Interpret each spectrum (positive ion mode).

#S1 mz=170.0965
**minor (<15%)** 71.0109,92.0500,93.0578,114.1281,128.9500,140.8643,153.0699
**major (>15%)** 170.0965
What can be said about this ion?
The ion is C12H12N+. Retention 645 s.

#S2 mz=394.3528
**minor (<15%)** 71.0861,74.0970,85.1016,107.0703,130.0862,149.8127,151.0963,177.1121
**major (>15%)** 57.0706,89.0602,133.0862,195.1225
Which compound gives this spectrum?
Likely formula C21H44O5 ([M+NH4]+, ion C21H48NO5+). Class: Organooxygen compounds. Retention 645 s.
Chance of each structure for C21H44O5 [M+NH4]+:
- 0.30 2-[2-[2-(2-tridecoxyethoxy)ethoxy]ethoxy]ethanol, CCCCCCCCCCCCCOCCOCCOCCOCCO
- 0.05 2-[2-[2-[2-(11-methyldodecoxy)ethoxy]ethoxy]ethoxy]ethanol, CC(C)CCCCCCCCCCOCCOCCOCCOCCO
- 0.65 not listed

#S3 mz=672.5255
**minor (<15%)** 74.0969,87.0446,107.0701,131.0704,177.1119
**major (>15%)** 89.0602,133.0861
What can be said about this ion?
Likely formula C34H70O11 ([M+NH4]+, ion C34H74NO11+). Class: Organooxygen compounds. Retention 646 s.
Chance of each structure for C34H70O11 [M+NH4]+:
- 0.28 CCCCCCCCCCCCCCOCCOCCOCCOCCOCCOCCOCCOCCOCCOCCO
- 0.05 CCCCCCCCCCCCC(C)OCCOCCOCCOCCOCCOCCOCCOCCOCCOCCO (in silico)
- 0.67 not listed

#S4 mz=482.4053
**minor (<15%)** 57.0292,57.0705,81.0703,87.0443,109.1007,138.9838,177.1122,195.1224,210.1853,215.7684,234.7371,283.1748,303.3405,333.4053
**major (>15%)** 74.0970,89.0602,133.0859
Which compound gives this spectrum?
The ion is C25H56NO7+. Class: Organooxygen compounds. Retention 650 s.

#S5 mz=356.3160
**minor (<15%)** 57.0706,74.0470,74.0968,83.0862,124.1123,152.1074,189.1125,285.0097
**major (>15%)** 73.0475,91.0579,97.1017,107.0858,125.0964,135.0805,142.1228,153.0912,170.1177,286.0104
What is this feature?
Peaks explained: 170.1177 C9H16NO2+, 125.0964 C8H13O+. Likely formula C21H41NO3 ([M+H]+, ion C21H42NO3+). Retention 653 s.
Chance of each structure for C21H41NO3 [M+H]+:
- 0.13 CCCCCCCCCCCCOC(=O)CCCCCCCC(N)=O (in silico)
- 0.87 not listed

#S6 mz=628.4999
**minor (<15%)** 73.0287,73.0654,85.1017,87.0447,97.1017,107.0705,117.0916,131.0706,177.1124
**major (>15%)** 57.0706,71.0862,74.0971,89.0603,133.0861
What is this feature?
The ion is C32H70NO10+. Retention 654 s.

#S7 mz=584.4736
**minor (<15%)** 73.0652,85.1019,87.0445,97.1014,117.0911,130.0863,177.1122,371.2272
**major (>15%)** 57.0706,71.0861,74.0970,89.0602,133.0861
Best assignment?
Peaks explained: 133.0861 C6H13O3+, 89.0602 C4H9O2+, 71.0861 C5H11+, 57.0706 C4H9+. The ion is C30H66NO9+. Retention 654 s.

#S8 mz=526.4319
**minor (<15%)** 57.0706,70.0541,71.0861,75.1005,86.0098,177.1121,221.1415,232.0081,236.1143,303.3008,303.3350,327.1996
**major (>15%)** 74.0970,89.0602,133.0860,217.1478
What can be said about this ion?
The ion is C27H60NO8+. Retention 654 s.

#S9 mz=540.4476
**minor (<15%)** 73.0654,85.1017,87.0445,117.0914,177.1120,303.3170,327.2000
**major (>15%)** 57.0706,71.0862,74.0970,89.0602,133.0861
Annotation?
Main product ions: 85.1017 C6H13+, 71.0862 C5H11+, 57.0706 C4H9+. The ion is C28H62NO8+. Retention 655 s.

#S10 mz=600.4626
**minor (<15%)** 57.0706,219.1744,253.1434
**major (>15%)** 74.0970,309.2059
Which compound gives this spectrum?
No confident match or formula. Retention 655 s.

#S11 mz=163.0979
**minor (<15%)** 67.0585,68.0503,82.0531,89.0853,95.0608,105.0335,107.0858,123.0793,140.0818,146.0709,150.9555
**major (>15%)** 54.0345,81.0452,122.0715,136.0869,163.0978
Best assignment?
The ion is C8H11N4+. Retention 656 s.

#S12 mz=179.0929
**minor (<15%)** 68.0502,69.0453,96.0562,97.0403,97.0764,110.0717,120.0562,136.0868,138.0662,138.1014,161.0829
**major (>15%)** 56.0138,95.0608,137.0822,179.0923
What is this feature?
The ion is C8H11N4O+. Retention 660 s.

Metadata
Mass spectrometer: Q Exactive HF
Run details: run type: blank
Data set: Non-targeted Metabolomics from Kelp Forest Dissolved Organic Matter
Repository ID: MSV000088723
